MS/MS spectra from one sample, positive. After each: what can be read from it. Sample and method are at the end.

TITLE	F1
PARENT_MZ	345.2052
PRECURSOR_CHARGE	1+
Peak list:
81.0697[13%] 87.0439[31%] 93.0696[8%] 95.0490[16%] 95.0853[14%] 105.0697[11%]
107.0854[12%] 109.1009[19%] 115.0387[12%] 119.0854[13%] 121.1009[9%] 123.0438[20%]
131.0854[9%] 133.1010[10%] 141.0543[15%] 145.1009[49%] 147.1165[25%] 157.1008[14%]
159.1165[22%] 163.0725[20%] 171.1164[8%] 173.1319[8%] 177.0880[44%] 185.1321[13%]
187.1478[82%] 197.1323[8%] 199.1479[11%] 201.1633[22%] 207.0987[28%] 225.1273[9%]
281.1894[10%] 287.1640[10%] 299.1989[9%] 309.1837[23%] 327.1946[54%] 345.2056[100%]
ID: Composition C21H29O4+; not identified further. (p = 1.00). It comes off at 4.0 min.
Assigned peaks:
  345.2056 precursor
  327.1946 C21H27O3+ loss of H2O
  309.1837 C21H25O2+ loss of 2 H2O
  287.1640 C18H23O3+ loss of C3H6O
  281.1894 C20H25O+ loss of CH2O2 + H2O
  225.1273 C16H17O+
  201.1633 C15H21+
  199.1479 C15H19+
  197.1323 C15H17+
  187.1478 C14H19+
  185.1321 C14H17+
  173.1319 C13H17+
  171.1164 C13H15+
  159.1165 C12H15+
  157.1008 C12H13+
  147.1165 C11H15+
  145.1009 C11H13+
  141.0543 C7H9O3+
  133.1010 C10H13+
  131.0854 C10H11+
  123.0438 C7H7O2+
  119.0854 C9H11+
  115.0387 C5H7O3+
  109.1009 C8H13+
  107.0854 C8H11+
  105.0697 C8H9+
  95.0853 C7H11+
  95.0490 C6H7O+
  93.0696 C7H9+
  87.0439 C4H7O2+
  81.0697 C6H9+

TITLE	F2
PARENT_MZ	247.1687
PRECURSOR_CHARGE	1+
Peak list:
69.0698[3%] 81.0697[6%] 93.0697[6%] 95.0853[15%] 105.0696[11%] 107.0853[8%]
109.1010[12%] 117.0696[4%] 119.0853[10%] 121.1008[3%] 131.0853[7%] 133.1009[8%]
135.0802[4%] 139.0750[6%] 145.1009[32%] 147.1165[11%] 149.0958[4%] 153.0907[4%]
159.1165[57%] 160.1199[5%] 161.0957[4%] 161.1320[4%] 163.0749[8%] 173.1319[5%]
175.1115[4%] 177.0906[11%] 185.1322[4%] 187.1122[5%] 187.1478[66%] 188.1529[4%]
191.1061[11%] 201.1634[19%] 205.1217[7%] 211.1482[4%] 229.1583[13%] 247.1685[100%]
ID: Composition C16H23O2+; not identified further. (p = 1.00). It comes off at 4.1 min.
Assigned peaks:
  247.1685 precursor
  229.1583 C16H21O+ loss of H2O
  211.1482 C16H19+ loss of 2 H2O
  205.1217 C13H17O2+ loss of C3H6
  201.1634 C15H21+ loss of CH2O2
  191.1061 C12H15O2+ loss of C4H8
  187.1478 C14H19+ loss of C2H4O2
  187.1122 C13H15O+ loss of C3H8O
  185.1322 C14H17+ loss of C2H6O2
  177.0906 C11H13O2+ loss of C5H10
  175.1115 C12H15O+ loss of C4H8O
  173.1319 C13H17+ loss of C3H6O2
  163.0749 C10H11O2+ loss of C6H12
  161.1320 C12H17+ loss of C4H6O2
  161.0957 C11H13O+ loss of C5H10O
  159.1165 C12H15+ loss of C4H8O2
  153.0907 C9H13O2+ loss of C7H10
  149.0958 C10H13O+ loss of C6H10O
  147.1165 C11H15+
  145.1009 C11H13+
  139.0750 C8H11O2+
  135.0802 C9H11O+
  133.1009 C10H13+
  131.0853 C10H11+
  119.0853 C9H11+
  117.0696 C9H9+
  109.1010 C8H13+
  107.0853 C8H11+
  105.0696 C8H9+
  95.0853 C7H11+
  93.0697 C7H9+
  81.0697 C6H9+
  69.0698 C5H9+

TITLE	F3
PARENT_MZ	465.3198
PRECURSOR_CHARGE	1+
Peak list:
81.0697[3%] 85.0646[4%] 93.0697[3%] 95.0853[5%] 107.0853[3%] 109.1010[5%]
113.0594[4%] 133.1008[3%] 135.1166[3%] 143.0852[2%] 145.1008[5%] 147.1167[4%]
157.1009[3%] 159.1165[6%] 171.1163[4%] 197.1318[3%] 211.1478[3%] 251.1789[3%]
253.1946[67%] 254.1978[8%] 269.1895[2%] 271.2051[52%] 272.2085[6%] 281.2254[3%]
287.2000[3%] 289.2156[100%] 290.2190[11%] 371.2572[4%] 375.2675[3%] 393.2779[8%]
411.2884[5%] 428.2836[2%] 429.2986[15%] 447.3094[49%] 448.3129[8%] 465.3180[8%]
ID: Composition C27H45O6+; not identified further. Likely class: Steroids and steroid derivatives. (p = 1.00). It comes off at 4.1 min.
Assigned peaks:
  465.3180 precursor
  447.3094 C27H43O5+ loss of H2O
  429.2986 C27H41O4+ loss of 2 H2O
  411.2884 C27H39O3+ loss of 3 H2O
  393.2779 C27H37O2+ loss of H8O4
  371.2572 C24H35O3+ loss of C3H10O3
  289.2156 C19H29O2+
  271.2051 C19H27O+
  253.1946 C19H25+
  159.1165 C12H15+
  145.1008 C11H13+
  109.1010 C8H13+
  95.0853 C7H11+
  85.0646 C5H9O+

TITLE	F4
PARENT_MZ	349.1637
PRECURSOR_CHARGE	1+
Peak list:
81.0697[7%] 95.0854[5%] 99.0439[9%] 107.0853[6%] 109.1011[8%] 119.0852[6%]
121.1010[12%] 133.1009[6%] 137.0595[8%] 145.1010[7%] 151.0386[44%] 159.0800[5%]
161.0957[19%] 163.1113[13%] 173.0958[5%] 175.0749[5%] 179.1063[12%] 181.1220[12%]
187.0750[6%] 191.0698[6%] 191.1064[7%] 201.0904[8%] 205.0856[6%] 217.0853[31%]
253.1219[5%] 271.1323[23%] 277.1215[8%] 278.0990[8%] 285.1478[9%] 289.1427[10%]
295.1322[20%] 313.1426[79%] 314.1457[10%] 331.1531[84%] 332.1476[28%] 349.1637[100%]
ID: Likely formula C19H24O6 ([M+H]+, ion C19H25O6+). (p = 0.79). It comes off at 4.2 min.
Assigned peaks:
  349.1637 precursor
  331.1531 C19H23O5+ loss of H2O
  313.1426 C19H21O4+ loss of 2 H2O
  295.1322 C19H19O3+ loss of 3 H2O
  289.1427 C17H21O4+ loss of C2H4O2
  285.1478 C18H21O3+ loss of CH2O2 + H2O
  277.1215 C19H17O2+ loss of H8O4
  271.1323 C17H19O3+ loss of C2H6O3
  253.1219 C17H17O2+ loss of C2H8O4
  217.0853 C13H13O3+
  205.0856 C12H13O3+
  201.0904 C13H13O2+
  191.1064 C12H15O2+
  191.0698 C11H11O3+
  187.0750 C12H11O2+
  181.1220 C11H17O2+
  179.1063 C11H15O2+
  175.0749 C11H11O2+
  173.0958 C12H13O+
  163.1113 C11H15O+
  161.0957 C11H13O+
  159.0800 C11H11O+
  151.0386 C8H7O3+
  145.1010 C11H13+
  137.0595 C8H9O2+
  133.1009 C10H13+
  119.0852 C9H11+
  109.1011 C8H13+
  107.0853 C8H11+
  99.0439 C5H7O2+
  95.0854 C7H11+
  81.0697 C6H9+

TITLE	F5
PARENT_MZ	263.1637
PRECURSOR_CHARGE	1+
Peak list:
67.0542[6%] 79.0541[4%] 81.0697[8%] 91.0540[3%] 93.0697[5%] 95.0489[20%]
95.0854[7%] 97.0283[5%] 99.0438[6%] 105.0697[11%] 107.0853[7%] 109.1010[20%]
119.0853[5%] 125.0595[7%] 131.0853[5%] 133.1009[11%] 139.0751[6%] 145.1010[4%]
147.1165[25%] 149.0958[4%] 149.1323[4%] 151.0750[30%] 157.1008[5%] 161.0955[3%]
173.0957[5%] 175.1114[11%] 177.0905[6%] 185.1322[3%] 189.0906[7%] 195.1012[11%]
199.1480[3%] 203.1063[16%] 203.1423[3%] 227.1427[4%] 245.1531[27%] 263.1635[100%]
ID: Composition C16H23O3+; not identified further. (p = 1.00). It comes off at 4.1 min.
Assigned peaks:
  263.1635 precursor
  245.1531 C16H21O2+ loss of H2O
  227.1427 C16H19O+ loss of 2 H2O
  203.1423 C14H19O+ loss of C2H4O2
  203.1063 C13H15O2+ loss of C3H8O
  199.1480 C15H19+ loss of CH2O2 + H2O
  195.1012 C11H15O3+ loss of C5H8
  189.0906 C12H13O2+ loss of C4H10O
  185.1322 C14H17+ loss of C2H6O3
  177.0905 C11H13O2+ loss of C5H10O
  175.1114 C12H15O+ loss of C4H8O2
  173.0957 C12H13O+ loss of C4H10O2
  161.0955 C11H13O+
  157.1008 C12H13+
  151.0750 C9H11O2+
  149.1323 C11H17+
  149.0958 C10H13O+
  147.1165 C11H15+
  145.1010 C11H13+
  139.0751 C8H11O2+
  133.1009 C10H13+
  131.0853 C10H11+
  125.0595 C7H9O2+
  119.0853 C9H11+
  109.1010 C8H13+
  107.0853 C8H11+
  105.0697 C8H9+
  99.0438 C5H7O2+
  97.0283 C5H5O2+
  95.0854 C7H11+
  95.0489 C6H7O+
  93.0697 C7H9+
  91.0540 C7H7+
  81.0697 C6H9+
  79.0541 C6H7+
  67.0542 C5H7+

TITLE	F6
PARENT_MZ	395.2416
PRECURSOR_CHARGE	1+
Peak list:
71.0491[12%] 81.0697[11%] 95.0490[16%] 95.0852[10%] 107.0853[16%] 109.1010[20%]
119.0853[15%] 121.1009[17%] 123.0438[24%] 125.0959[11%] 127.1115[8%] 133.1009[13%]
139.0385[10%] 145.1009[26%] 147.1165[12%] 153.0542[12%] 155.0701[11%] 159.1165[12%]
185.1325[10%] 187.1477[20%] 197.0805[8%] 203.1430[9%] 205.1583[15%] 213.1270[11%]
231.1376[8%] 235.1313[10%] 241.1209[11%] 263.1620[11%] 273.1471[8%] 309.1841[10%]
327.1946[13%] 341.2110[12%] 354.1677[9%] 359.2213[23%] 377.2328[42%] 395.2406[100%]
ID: Composition C22H35O6+; not identified further. Likely class: Prenol lipids. (p = 1.00). It comes off at 4.2 min.
Assigned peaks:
  395.2406 precursor
  377.2328 C22H33O5+ loss of H2O
  359.2213 C22H31O4+ loss of 2 H2O
  341.2110 C22H29O3+ loss of 3 H2O
  327.1946 C21H27O3+ loss of CH8O3
  309.1841 C21H25O2+ loss of CH10O4
  231.1376 C15H19O2+
  213.1270 C15H17O+
  205.1583 C14H21O+
  203.1430 C14H19O+
  197.0805 C10H13O4+
  187.1477 C14H19+
  185.1325 C14H17+
  159.1165 C12H15+
  155.0701 C8H11O3+
  153.0542 C8H9O3+
  147.1165 C11H15+
  145.1009 C11H13+
  139.0385 C7H7O3+
  133.1009 C10H13+
  127.1115 C8H15O+
  125.0959 C8H13O+
  123.0438 C7H7O2+
  119.0853 C9H11+
  109.1010 C8H13+
  107.0853 C8H11+
  95.0852 C7H11+
  95.0490 C6H7O+
  81.0697 C6H9+
  71.0491 C4H7O+

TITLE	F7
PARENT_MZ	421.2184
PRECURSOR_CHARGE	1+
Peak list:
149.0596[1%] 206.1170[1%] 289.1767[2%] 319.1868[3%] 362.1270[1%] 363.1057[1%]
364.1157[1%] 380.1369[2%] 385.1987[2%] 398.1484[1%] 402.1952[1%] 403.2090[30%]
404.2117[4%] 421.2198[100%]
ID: Likely formula C21H34O7 ([M+Na]+, ion C21H34NaO7+). (p = 0.96). It comes off at 4.1 min.
Assigned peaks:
  421.2198 precursor
  403.2090 C21H32NaO6+ loss of H2O
  319.1868 C17H28NaO4+
  289.1767 C16H26NaO3+

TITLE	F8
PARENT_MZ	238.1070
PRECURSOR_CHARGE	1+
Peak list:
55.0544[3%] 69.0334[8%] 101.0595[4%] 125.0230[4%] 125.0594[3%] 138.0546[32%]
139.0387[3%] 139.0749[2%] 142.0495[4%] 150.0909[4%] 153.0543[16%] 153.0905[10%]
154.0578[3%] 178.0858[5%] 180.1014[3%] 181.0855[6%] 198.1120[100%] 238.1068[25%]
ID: Composition C12H16NO4+; not identified further. (p = 0.98). It comes off at 4.1 min.
Assigned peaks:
  238.1068 precursor
  181.0855 C10H13O3+ loss of C2H3NO
  178.0858 C10H12NO2+ loss of C2H4O2
  153.0905 C9H13O2+ loss of C3H3NO2
  153.0543 C8H9O3+ loss of C4H7NO
  138.0546 C7H8NO2+
  101.0595 C5H9O2+
  69.0334 C4H5O+

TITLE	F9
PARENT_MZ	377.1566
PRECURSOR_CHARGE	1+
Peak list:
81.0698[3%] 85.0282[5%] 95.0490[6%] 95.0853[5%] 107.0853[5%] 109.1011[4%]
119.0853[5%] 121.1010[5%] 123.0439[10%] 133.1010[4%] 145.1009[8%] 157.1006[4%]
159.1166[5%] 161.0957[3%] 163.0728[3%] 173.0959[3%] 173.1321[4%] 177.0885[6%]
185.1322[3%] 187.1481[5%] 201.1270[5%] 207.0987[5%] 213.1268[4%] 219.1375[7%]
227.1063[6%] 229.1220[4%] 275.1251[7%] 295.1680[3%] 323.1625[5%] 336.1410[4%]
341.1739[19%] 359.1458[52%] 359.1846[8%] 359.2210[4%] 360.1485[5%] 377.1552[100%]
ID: Likely formula C18H26O7 ([M+Na]+, ion C18H26NaO7+). (p = 0.96). It comes off at 4.0 min.
Assigned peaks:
  377.1552 precursor
  359.1458 C18H24NaO6+ loss of H2O
  275.1251 C14H20NaO4+
  229.1220 C15H17O2+
  227.1063 C15H15O2+
  219.1375 C14H19O2+
  213.1268 C15H17O+
  207.0987 C10H16NaO3+
  201.1270 C14H17O+
  187.1481 C14H19+
  185.1322 C14H17+
  177.0885 C9H14NaO2+
  173.1321 C13H17+
  173.0959 C12H13O+
  163.0728 C8H12NaO2+
  161.0957 C11H13O+
  159.1166 C12H15+
  157.1006 C12H13+
  145.1009 C11H13+
  133.1010 C10H13+
  123.0439 C7H7O2+
  119.0853 C9H11+
  109.1011 C8H13+
  107.0853 C8H11+
  95.0853 C7H11+
  95.0490 C6H7O+
  85.0282 C4H5O2+
  81.0698 C6H9+

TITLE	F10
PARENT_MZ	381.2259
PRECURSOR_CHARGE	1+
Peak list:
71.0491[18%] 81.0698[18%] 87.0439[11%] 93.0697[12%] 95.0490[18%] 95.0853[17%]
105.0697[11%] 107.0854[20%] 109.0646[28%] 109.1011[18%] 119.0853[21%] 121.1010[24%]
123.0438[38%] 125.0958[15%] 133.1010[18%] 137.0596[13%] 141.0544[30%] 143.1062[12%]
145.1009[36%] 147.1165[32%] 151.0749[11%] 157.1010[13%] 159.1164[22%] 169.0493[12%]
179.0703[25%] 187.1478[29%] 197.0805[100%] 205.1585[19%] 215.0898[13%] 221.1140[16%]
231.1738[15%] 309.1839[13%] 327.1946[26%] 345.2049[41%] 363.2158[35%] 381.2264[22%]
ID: Composition C21H33O6+; not identified further. (p = 1.00). It comes off at 4.1 min.
Assigned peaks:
  381.2264 precursor
  363.2158 C21H31O5+ loss of H2O
  345.2049 C21H29O4+ loss of 2 H2O
  327.1946 C21H27O3+ loss of 3 H2O
  309.1839 C21H25O2+ loss of H8O4
  231.1738 C16H23O+
  205.1585 C14H21O+
  197.0805 C10H13O4+
  187.1478 C14H19+
  179.0703 C10H11O3+
  169.0493 C8H9O4+
  159.1164 C12H15+
  157.1010 C12H13+
  151.0749 C9H11O2+
  147.1165 C11H15+
  145.1009 C11H13+
  143.1062 C8H15O2+
  141.0544 C7H9O3+
  137.0596 C8H9O2+
  133.1010 C10H13+
  125.0958 C8H13O+
  123.0438 C7H7O2+
  119.0853 C9H11+
  109.1011 C8H13+
  109.0646 C7H9O+
  107.0854 C8H11+
  105.0697 C8H9+
  95.0853 C7H11+
  95.0490 C6H7O+
  93.0697 C7H9+
  87.0439 C4H7O2+
  81.0698 C6H9+
  71.0491 C4H7O+

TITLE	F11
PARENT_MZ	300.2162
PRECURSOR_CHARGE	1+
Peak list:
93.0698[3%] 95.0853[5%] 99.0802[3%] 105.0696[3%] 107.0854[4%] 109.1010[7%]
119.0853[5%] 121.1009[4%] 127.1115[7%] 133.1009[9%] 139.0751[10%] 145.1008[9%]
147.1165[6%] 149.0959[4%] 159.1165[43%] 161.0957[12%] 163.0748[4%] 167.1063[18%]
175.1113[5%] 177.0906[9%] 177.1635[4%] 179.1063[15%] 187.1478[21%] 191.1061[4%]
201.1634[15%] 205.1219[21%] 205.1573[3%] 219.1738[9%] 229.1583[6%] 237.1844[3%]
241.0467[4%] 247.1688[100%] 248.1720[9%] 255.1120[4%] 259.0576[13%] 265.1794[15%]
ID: Likely formula C16H26O4 ([M+NH4]+, ion C16H30NO4+). (p = 0.99). It comes off at 4.1 min.
Assigned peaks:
  265.1794 C16H25O3+ loss of H2O + NH3
  247.1688 C16H23O2+ loss of 2 H2O + NH3
  229.1583 C16H21O+ loss of H9NO3
  219.1738 C15H23O+ loss of CH7NO3
  205.1219 C13H17O2+ loss of C3H13NO2
  201.1634 C15H21+ loss of CH9NO4
  187.1478 C14H19+
  167.1063 C10H15O2+
  163.0748 C10H11O2+
  161.0957 C11H13O+
  159.1165 C12H15+
  149.0959 C10H13O+
  147.1165 C11H15+
  145.1008 C11H13+
  139.0751 C8H11O2+
  133.1009 C10H13+
  127.1115 C8H15O+
  119.0853 C9H11+
  109.1010 C8H13+
  107.0854 C8H11+
  95.0853 C7H11+
Structure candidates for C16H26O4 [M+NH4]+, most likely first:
  CC12CCC3C(C)(C)C(O)CC(O)C3(C)C1CC(=O)O2, p=0.11
  CC12CC(O)C3C(C)(C)C(O)CCC3(C)C1CC(=O)O2, p=0.06
  none of these, p=0.83

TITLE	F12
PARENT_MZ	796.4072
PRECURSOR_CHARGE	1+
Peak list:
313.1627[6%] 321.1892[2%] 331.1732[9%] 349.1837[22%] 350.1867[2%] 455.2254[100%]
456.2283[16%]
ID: No confident match or formula. It comes off at 4.1 min.

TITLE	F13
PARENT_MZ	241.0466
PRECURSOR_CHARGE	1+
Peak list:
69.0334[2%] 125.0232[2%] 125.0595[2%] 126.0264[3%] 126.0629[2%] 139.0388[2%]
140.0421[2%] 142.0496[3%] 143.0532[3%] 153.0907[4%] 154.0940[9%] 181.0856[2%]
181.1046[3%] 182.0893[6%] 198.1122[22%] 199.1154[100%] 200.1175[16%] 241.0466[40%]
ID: Unassigned. It comes off at 4.2 min.

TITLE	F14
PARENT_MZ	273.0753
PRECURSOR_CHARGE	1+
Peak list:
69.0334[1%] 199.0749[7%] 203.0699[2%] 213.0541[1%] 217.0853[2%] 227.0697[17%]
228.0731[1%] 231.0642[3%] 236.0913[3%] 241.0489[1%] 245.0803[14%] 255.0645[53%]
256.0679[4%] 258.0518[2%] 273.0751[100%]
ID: Composition C15H13O5+; not identified further. (p = 1.00). It comes off at 4.2 min.
Assigned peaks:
  273.0751 precursor
  255.0645 C15H11O4+ loss of H2O
  245.0803 C14H13O4+ loss of CO
  231.0642 C13H11O4+ loss of C2H2O
  227.0697 C14H11O3+ loss of CH2O2
  199.0749 C13H11O2+ loss of C2H2O3

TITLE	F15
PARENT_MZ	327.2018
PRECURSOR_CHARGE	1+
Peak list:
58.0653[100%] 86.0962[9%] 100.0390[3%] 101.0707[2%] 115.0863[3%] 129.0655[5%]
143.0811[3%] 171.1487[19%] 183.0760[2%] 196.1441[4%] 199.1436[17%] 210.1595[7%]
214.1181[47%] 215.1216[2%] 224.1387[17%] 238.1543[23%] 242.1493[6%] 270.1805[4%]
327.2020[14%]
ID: Likely formula C15H26N4O4 ([M+H]+, ion C15H27N4O4+). Likely class: Carboxylic acids and derivatives. (p = 0.99). It comes off at 4.1 min.
Assigned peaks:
  327.2020 precursor
  270.1805 C13H24N3O3+ loss of C2H3NO
  242.1493 C11H20N3O3+ loss of C4H7NO
  238.1543 C12H20N3O2+ loss of C3H7NO2
  224.1387 C11H18N3O2+
  214.1181 C9H16N3O3+
  210.1595 C11H20N3O+
  199.1436 C10H19N2O2+
  171.1487 C9H19N2O+
  129.0655 C5H9N2O2+
  86.0962 C5H12N+
  58.0653 C3H8N+

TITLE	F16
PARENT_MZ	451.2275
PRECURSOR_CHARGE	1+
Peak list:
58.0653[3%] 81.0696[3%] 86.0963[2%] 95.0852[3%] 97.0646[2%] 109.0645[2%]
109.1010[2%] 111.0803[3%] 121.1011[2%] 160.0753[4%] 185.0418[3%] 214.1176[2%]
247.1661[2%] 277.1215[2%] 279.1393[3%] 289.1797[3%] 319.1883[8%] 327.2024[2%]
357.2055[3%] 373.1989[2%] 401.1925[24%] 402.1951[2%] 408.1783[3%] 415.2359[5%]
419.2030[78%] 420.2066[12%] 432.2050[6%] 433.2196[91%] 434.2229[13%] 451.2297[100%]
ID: Likely formula C22H36O8 ([M+Na]+, ion C22H36NaO8+). (p = 0.93). It comes off at 4.2 min.
Assigned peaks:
  451.2297 precursor
  433.2196 C22H34NaO7+ loss of H2O
  419.2030 C21H32NaO7+ loss of CH4O
  319.1883 C17H28NaO4+

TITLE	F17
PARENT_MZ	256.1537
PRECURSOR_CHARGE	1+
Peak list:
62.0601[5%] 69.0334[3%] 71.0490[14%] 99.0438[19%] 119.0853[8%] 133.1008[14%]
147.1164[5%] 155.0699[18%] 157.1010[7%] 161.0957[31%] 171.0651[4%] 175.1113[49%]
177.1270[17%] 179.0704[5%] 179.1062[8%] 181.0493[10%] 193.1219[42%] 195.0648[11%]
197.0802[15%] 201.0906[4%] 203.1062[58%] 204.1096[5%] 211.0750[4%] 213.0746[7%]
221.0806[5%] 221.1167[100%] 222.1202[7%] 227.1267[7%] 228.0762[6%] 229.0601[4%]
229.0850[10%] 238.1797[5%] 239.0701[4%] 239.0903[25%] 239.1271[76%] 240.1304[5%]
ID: Likely formula C13H18O4 ([M+NH4]+, ion C13H22NO4+). (p = 0.98). It comes off at 4.0 min.
Assigned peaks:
  239.1271 C13H19O4+ loss of NH3
  227.1267 C12H19O4+ loss of CH3N
  221.1167 C13H17O3+ loss of H2O + NH3
  203.1062 C13H15O2+ loss of 2 H2O + NH3
  197.0802 C10H13O4+ loss of C3H9N
  193.1219 C12H17O2+ loss of CH5NO2
  179.1062 C11H15O2+ loss of C2H7NO2
  179.0704 C10H11O3+ loss of C3H11NO
  177.1270 C12H17O+ loss of CH5NO3
  175.1113 C12H15O+ loss of CH7NO3
  171.0651 C8H11O4+ loss of C5H11N
  161.0957 C11H13O+ loss of C2H9NO3
  157.1010 C12H13+ loss of CH9NO4
  155.0699 C8H11O3+
  147.1164 C11H15+
  133.1008 C10H13+
  119.0853 C9H11+
  99.0438 C5H7O2+
  71.0490 C4H7O+

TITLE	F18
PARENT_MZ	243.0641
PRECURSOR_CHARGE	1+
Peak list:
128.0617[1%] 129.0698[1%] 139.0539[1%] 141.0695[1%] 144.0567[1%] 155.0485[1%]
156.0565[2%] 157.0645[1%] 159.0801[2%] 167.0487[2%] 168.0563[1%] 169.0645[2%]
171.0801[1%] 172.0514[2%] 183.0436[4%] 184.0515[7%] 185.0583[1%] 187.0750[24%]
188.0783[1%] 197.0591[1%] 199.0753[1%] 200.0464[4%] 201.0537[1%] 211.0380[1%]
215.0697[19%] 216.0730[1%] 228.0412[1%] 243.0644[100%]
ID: Composition C14H11O4+; not identified further. (p = 1.00). It comes off at 4.2 min.
Assigned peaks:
  243.0644 precursor
  215.0697 C13H11O3+ loss of CO
  200.0464 C12H8O3+•
  197.0591 C13H9O2+ loss of CH2O2
  187.0750 C12H11O2+ loss of C2O2
  184.0515 C12H8O2+•
  183.0436 C12H7O2+ loss of C2H4O2
  169.0645 C12H9O+ loss of C2H2O3
  167.0487 C12H7O+ loss of C2H4O3
  159.0801 C11H11O+ loss of C3O3
  157.0645 C11H9O+ loss of C3H2O3
  155.0485 C11H7O+ loss of C3H4O3
  139.0539 C11H7+

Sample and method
Source: Alternaria
Mass spectrometer: Q Exactive
Extract: ethyl acetate
Time: 3 weeks
Method: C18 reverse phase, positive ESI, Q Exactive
Material: fungal culture extract
Data set: Chemical and Genetic Fungal Diversity
Tags: LCMS, ALTERNARIA
